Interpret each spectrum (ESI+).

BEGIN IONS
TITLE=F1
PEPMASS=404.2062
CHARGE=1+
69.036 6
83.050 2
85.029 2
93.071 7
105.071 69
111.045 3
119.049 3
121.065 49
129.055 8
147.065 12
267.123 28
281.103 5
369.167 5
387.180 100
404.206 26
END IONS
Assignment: Likely formula C22H26O6 ([M+NH4]+, ion C22H30NO6+). Confidence 0.99. Elutes at 0.5 min.
Annotated peaks: 93.071 C7H9+; 105.071 C8H9+; 121.065 C8H9O+; 129.055 C6H9O3+; 147.065 C6H11O4+; 267.123 C14H19O5+; 281.103 C14H17O6+; 387.180 C22H27O6+ loss of NH3; 404.206 precursor
Possible structures for C22H26O6 [M+NH4]+ (probability): Cc1ccc(C2OC3COC(c4ccc(C)cc4)OC3C(C(O)CO)O2)cc1 47%; Cc1cccc(C2OC3COC(c4cccc(C)c4)OC3C(C(O)CO)O2)c1 6%; Cc1ccccc1C1OC2COC(c3ccccc3C)OC2C(C(O)CO)O1 5%; Cc1ccc(C2OCC(C3OC(c4ccc(C)cc4)OC3C(O)CO)O2)cc1 4%; not listed 38%

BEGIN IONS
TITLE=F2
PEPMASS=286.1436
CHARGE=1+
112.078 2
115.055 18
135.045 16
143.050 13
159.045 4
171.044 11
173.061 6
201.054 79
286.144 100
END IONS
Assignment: Neutral formula C17H19NO3 ([M+H]+); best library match Piperine, SMILES O=C(C=CC=Cc1ccc2c(c1)OCO2)N1CCCCC1. (Alkaloids and derivatives). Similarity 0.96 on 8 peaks. Elutes at 0.7 min.
Annotated peaks: 115.055 C9H7+; 135.045 C8H7O2+; 143.050 C10H7O+; 159.045 C10H7O2+; 171.044 C11H7O2+; 173.061 C11H9O2+ (*C=CC=Cc1ccc2c(c1)OCO2); 201.054 C12H9O3+ (*C(=O)C=CC=Cc1ccc2c(c1)OCO2); 286.144 precursor

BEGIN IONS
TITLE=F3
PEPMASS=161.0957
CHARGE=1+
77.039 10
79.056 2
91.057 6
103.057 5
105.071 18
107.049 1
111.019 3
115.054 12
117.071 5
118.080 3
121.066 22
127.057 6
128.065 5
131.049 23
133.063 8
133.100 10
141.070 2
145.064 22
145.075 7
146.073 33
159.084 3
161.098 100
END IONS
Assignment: Composition C11H13O+; not identified further. Confidence 1.00. Elutes at 1.1 min.
Annotated peaks: 77.039 C6H5+ loss of C5H8O; 105.071 C8H9+ loss of C3H4O; 115.054 C9H7+ loss of C2H6O; 117.071 C9H9+ loss of C2H4O; 121.066 C8H9O+ loss of C3H4; 131.049 C9H7O+ loss of C2H6; 146.073 C10H10O+•; 161.098 precursor

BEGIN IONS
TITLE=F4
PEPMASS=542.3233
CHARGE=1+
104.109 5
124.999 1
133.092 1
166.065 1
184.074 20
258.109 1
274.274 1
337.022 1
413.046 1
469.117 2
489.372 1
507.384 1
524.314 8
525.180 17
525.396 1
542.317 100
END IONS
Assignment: lysophosphatidylcholine; LPC 20:5; C28H48NO7P; [M+H]+. The chain is known only by its carbons and double bonds. Elutes at 1.1 min.
Annotated peaks: 166.065 C12H8N+; 184.074 C5H15NO4P+; 524.314 C28H47NO6P+ loss of H2O

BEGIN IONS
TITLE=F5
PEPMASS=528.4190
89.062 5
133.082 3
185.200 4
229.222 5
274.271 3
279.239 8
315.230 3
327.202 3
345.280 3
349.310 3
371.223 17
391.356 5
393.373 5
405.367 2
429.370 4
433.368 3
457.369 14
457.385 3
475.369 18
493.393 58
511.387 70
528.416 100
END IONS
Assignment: Unassigned. Elutes at 1.2 min.

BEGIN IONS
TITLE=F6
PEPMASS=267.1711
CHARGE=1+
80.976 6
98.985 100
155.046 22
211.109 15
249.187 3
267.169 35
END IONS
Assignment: [M+H]+ of C12H27O4P: Tributyl phosphate, CCCCOP(=O)(OCCCC)OCCCC. Likely class: Organic phosphoric acids and derivatives. Confidence 0.92. Elutes at 1.2 min.
Annotated peaks: 98.985 H4O4P+; 211.109 C8H20O4P+ (*OP(=O)(OCCCC)OCCCC); 267.169 precursor
Possible structures for C12H27O4P [M+H]+ (probability): Tributyl phosphate, CCCCOP(=O)(OCCCC)OCCCC 92%; not listed 8%

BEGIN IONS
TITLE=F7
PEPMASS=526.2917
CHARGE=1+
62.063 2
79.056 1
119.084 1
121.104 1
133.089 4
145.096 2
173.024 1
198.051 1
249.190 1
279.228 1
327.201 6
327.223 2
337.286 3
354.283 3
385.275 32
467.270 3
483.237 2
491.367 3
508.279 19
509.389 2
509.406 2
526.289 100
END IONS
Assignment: Lipid: LPE 22:6 (C27H44NO7P, [M+H]+). Elutes at 1.4 min.
Annotated peaks: 327.201 C24H25N+•; 385.275 C25H37O3+; 526.289 precursor

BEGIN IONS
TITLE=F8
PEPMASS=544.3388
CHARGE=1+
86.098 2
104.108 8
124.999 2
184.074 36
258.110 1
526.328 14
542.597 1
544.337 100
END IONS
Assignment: Fragments are those of a lysophosphatidylcholine. Mass fits LPC 20:4, C28H50NO7P, as [M+H]+. The chain is known only by its carbons and double bonds. Elutes at 1.4 min.
Annotated peaks: 104.108 C5H14NO+; 124.999 C2H6O4P+; 184.074 C5H15NO4P+; 526.328 C28H49NO6P+ loss of H2O; 544.337 precursor

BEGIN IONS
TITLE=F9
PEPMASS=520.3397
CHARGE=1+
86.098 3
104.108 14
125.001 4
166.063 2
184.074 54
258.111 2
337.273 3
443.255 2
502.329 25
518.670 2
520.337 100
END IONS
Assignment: Fragments are those of a lysophosphatidylcholine. Mass fits LPC 18:2, C26H50NO7P, as [M+H]+. Elutes at 1.4 min.
Annotated peaks: 104.108 C5H14NO+; 125.001 C2H6O4P+; 184.074 C5H15NO4P+; 337.273 C21H37O3+; 502.329 C26H49NO6P+ loss of H2O; 520.337 precursor

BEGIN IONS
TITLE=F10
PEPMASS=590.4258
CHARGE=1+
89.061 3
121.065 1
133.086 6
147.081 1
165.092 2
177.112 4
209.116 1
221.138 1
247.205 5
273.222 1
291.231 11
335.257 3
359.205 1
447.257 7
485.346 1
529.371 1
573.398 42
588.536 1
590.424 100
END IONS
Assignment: Likely formula C31H56O9 ([M+NH4]+, ion C31H60NO9+). Likely class: Phenol ethers. Confidence 0.95. Elutes at 1.5 min.
Annotated peaks: 165.092 C10H13O2+; 247.205 C17H27O+; 291.231 C19H31O2+; 447.257 C22H39O9+; 573.398 C31H57O9+ loss of NH3; 590.424 precursor
Possible structures for C31H56O9 [M+NH4]+ (probability): CCCCCCCCCc1ccc(OCCOCCOCCOCCOCCOCCOCCOCCO)cc1 43%; CCCCCCC(C)(C)c1ccc(OCCOCCOCCOCCOCCOCCOCCOCCO)cc1 11%; CCCCC(CCCC)c1ccc(OCCOCCOCCOCCOCCOCCOCCOCCO)cc1 4%; CCC(C)CCC(CC)c1ccc(OCCOCCOCCOCCOCCOCCOCCOCCO)cc1 4%; not listed 38%

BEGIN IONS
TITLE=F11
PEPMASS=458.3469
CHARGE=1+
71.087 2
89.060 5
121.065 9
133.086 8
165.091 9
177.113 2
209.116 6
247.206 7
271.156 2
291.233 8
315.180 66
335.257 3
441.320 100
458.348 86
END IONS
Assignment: Likely formula C25H44O6 ([M+NH4]+, ion C25H48NO6+). Likely class: Benzene and substituted derivatives. Confidence 0.99. Elutes at 1.5 min.
Annotated peaks: 121.065 C8H9O+; 165.091 C10H13O2+; 209.116 C12H17O3+; 247.206 C17H27O+; 315.180 C16H27O6+; 441.320 C25H45O6+ loss of NH3; 458.348 precursor
Possible structures for C25H44O6 [M+NH4]+ (probability): CCCCCCC(C)(C)c1ccc(OCCOCCOCCOCCOCCO)cc1 50%; CCCCCCCCCc1ccc(OCCOCCOCCOCCOCCO)cc1 6%; CCC(C)CCC(CC)c1ccc(OCCOCCOCCOCCOCCO)cc1 4%; CCCCCC(C)(CC)c1ccc(OCCOCCOCCOCCOCCO)cc1 4%; not listed 36%

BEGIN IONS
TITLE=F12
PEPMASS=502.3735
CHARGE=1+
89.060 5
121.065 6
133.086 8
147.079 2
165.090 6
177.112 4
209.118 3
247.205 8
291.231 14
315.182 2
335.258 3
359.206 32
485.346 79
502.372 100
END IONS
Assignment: Likely formula C27H48O7 ([M+NH4]+, ion C27H52NO7+). Likely class: Benzene and substituted derivatives. Confidence 0.90. Elutes at 1.6 min.
Annotated peaks: 121.065 C8H9O+; 165.090 C10H13O2+; 209.118 C12H17O3+; 247.205 C17H27O+; 359.206 C18H31O7+; 485.346 C27H49O7+ loss of NH3; 502.372 precursor
Possible structures for C27H48O7 [M+NH4]+ (probability): CCCCCCC(C)(C)c1ccc(OCCOCCOCCOCCOCCOCCO)cc1 13%; CCCCCCCCCc1ccc(OCCOCCOCCOCCOCCOCCO)cc1 12%; not listed 75%

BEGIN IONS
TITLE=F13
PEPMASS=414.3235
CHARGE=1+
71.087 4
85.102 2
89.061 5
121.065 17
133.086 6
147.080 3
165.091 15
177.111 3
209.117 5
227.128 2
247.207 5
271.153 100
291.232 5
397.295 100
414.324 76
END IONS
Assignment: Likely formula C23H40O5 ([M+NH4]+, ion C23H44NO5+). Confidence 0.99. Elutes at 1.6 min.
Annotated peaks: 121.065 C8H9O+; 165.091 C10H13O2+; 209.117 C12H17O3+; 271.153 C14H23O5+; 397.295 C23H41O5+ loss of NH3; 414.324 precursor
Possible structures for C23H40O5 [M+NH4]+ (probability): CCCCCCC(C)(C)c1ccc(OCCOCCOCCOCCO)cc1 43%; nonoxynol 4, CCCCCCCCCc1ccc(OCCOCCOCCOCCO)cc1 14%; CCCCCC(C)(CC)c1ccc(OCCOCCOCCOCCO)cc1 3%; not listed 40%

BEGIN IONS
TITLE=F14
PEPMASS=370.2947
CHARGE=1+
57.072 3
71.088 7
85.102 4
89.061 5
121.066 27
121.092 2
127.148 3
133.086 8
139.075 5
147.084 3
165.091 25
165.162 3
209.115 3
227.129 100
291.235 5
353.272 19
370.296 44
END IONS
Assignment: Likely formula C21H36O4 ([M+NH4]+, ion C21H40NO4+). Confidence 0.99. Elutes at 1.7 min.
Annotated peaks: 85.102 C6H13+; 121.066 C8H9O+; 139.075 C8H11O2+; 165.091 C10H13O2+; 227.129 C12H19O4+; 370.296 precursor
Possible structures for C21H36O4 [M+NH4]+ (probability): CCCCCCC(C)(C)c1ccc(OCCOCCOCCO)cc1 43%; 2-[2-[2-(4-nonylphenoxy)ethoxy]ethoxy]ethanol, CCCCCCCCCc1ccc(OCCOCCOCCO)cc1 3%; not listed 54%

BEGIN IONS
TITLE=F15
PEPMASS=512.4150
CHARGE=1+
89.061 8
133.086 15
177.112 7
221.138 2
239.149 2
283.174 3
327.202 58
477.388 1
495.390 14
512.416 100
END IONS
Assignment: Likely formula C26H54O8 ([M+NH4]+, ion C26H58NO8+). Likely class: Organooxygen compounds. Confidence 0.97. Elutes at 1.7 min.
Annotated peaks: 89.061 C4H9O2+; 133.086 C6H13O3+; 177.112 C8H17O4+; 221.138 C10H21O5+; 283.174 C12H27O7+; 327.202 C14H31O8+; 495.390 C26H55O8+ loss of NH3; 512.416 precursor
Possible structures for C26H54O8 [M+NH4]+ (probability): Dodecylheptaglycol, CCCCCCCCCCCCOCCOCCOCCOCCOCCOCCOCCO 18%; CCCCCCCCCCC(C)OCCOCCOCCOCCOCCOCCOCCO (in silico) 7%; CCCCCCCC(CCCC)OCCOCCOCCOCCOCCOCCOCCO 6%; not listed 69%

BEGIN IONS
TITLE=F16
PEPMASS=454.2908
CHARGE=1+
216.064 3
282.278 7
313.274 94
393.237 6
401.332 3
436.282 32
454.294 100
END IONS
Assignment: Lipid: LPE 16:0 (C21H44NO7P, [M+H]+). Branching and the place of the chain on the backbone are not determined. Elutes at 1.7 min.
Annotated peaks: 282.278 C18H36NO+; 313.274 C19H37O3+; 436.282 C21H43NO6P+ loss of H2O; 454.294 precursor

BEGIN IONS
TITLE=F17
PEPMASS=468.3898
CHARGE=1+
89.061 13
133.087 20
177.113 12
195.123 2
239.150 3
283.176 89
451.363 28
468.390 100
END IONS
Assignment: Likely formula C24H50O7 ([M+NH4]+, ion C24H54NO7+). Likely class: Organooxygen compounds. Confidence 0.98. Elutes at 1.8 min.
Annotated peaks: 283.176 C12H27O7+; 451.363 C24H51O7+ loss of NH3; 468.390 precursor
Possible structures for C24H50O7 [M+NH4]+ (probability): Hexaethylene glycol monododecyl ether, CCCCCCCCCCCCOCCOCCOCCOCCOCCOCCO 45%; CCCCCCCCCCC(C)OCCOCCOCCOCCOCCOCCO (in silico) 4%; CCCCCCCC(CCCC)OCCOCCOCCOCCOCCOCCO 3%; not listed 48%

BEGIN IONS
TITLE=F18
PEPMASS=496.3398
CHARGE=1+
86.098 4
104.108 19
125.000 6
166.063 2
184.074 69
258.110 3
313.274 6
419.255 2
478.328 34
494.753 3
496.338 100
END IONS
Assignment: lysophosphatidylcholine; LPC 16:0; C24H50NO7P; [M+H]+. Elutes at 1.8 min.
Annotated peaks: 104.108 C5H14NO+; 125.000 C2H6O4P+; 184.074 C5H15NO4P+; 313.274 C19H37O3+; 478.328 C24H49NO6P+ loss of H2O; 496.338 precursor

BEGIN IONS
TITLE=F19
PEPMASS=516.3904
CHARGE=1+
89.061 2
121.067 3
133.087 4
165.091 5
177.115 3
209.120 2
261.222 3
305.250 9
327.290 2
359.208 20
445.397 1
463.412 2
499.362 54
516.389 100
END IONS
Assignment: Likely formula C28H50O7 ([M+NH4]+, ion C28H54NO7+). Likely class: Benzene and substituted derivatives. Confidence 0.95. Elutes at 1.8 min.
Annotated peaks: 165.091 C10H13O2+; 261.222 C18H29O+; 359.208 C18H31O7+; 499.362 C28H51O7+ loss of NH3; 516.389 precursor
Possible structures for C28H50O7 [M+NH4]+ (probability): CCCCCCCCCCc1ccc(OCCOCCOCCOCCOCCOCCO)cc1 8%; CCCCCCCC(C)(C)c1ccc(OCCOCCOCCOCCOCCOCCO)cc1 (in silico) 3%; not listed 89%

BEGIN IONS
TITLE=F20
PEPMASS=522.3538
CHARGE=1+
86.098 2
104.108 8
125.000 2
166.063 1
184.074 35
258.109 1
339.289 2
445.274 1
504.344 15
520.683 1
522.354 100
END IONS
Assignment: Lipid: LPC 18:1 (C26H52NO7P, [M+H]+). The chain is known only by its carbons and double bonds. Elutes at 1.9 min.
Annotated peaks: 104.108 C5H14NO+; 125.000 C2H6O4P+; 184.074 C5H15NO4P+; 339.289 C21H39O3+; 504.344 C26H51NO6P+ loss of H2O; 522.354 precursor

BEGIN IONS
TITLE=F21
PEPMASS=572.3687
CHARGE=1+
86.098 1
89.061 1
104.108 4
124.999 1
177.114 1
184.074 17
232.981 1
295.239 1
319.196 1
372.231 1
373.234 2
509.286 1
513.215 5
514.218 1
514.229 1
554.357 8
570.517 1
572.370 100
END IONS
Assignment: LPC 22:4, C30H54NO7P, [M+H]+; lysophosphatidylcholine by its class-specific fragments. Elutes at 1.9 min.
Annotated peaks: 86.098 C5H12N+; 104.108 C5H14NO+; 184.074 C5H15NO4P+; 295.239 C15H36O3P+; 372.231 C19H35NO4P+; 373.234 C16H38O7P+; 572.370 precursor

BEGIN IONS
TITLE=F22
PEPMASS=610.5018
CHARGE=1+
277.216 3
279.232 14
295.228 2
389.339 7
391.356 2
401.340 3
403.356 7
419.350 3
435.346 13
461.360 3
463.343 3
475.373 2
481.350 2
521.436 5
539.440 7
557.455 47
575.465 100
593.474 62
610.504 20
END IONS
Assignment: Likely formula C36H64O6 ([M+NH4]+, ion C36H68NO6+). Confidence 0.98. Elutes at 2.0 min.
Annotated peaks: 279.232 C18H31O2+; 403.356 C27H47O2+; 435.346 C27H47O4+; 521.436 C36H57O2+ loss of H11NO4; 557.455 C36H61O4+ loss of 2 H2O + NH3; 575.465 C36H63O5+ loss of H2O + NH3; 610.504 precursor

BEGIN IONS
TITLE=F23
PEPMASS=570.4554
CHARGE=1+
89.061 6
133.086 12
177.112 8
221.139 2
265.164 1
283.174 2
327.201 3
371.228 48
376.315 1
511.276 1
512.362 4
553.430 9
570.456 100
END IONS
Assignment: Likely formula C29H60O9 ([M+NH4]+, ion C29H64NO9+). Likely class: Organooxygen compounds. Confidence 0.96. Elutes at 2.1 min.
Annotated peaks: 89.061 C4H9O2+; 133.086 C6H13O3+; 177.112 C8H17O4+; 221.139 C10H21O5+; 327.201 C14H31O8+; 371.228 C16H35O9+; 553.430 C29H61O9+ loss of NH3; 570.456 precursor
Possible structures for C29H60O9 [M+NH4]+ (probability): CCCCCCCCCCCC(C)OCCOCCOCCOCCOCCOCCOCCOCCO 23%; CCCCCCCCCCCCCOCCOCCOCCOCCOCCOCCOCCOCCO 6%; CCCCCCC(CCCCCC)OCCOCCOCCOCCOCCOCCOCCOCCO (in silico) 3%; not listed 68%

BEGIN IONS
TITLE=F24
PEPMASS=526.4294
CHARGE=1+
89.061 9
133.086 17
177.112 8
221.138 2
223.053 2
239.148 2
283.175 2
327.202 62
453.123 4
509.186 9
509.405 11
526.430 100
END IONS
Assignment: Likely formula C27H56O8 ([M+NH4]+, ion C27H60NO8+). Likely class: Organooxygen compounds. Confidence 0.92. Elutes at 2.1 min.
Annotated peaks: 327.202 C14H31O8+; 509.405 C27H57O8+ loss of NH3; 526.430 precursor

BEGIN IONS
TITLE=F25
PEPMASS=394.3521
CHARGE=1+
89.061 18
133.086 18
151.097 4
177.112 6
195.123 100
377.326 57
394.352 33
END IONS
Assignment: Likely formula C21H44O5 ([M+NH4]+, ion C21H48NO5+). Likely class: Organooxygen compounds. Confidence 0.95. Elutes at 2.3 min.
Annotated peaks: 151.097 C6H15O4+; 195.123 C8H19O5+; 377.326 C21H45O5+ loss of NH3; 394.352 precursor
Possible structures for C21H44O5 [M+NH4]+ (probability): 2-[2-[2-(2-tridecoxyethoxy)ethoxy]ethoxy]ethanol, CCCCCCCCCCCCCOCCOCCOCCOCCO 26%; 2-[2-[2-[2-(11-methyldodecoxy)ethoxy]ethoxy]ethoxy]ethanol, CC(C)CCCCCCCCCCOCCOCCOCCOCCO 3%; not listed 71%

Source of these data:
Source: Homo sapiens
Sample: clinical group: bipolar disorder (type I); material: fasted plasma; method: positive mode QTOF
Title: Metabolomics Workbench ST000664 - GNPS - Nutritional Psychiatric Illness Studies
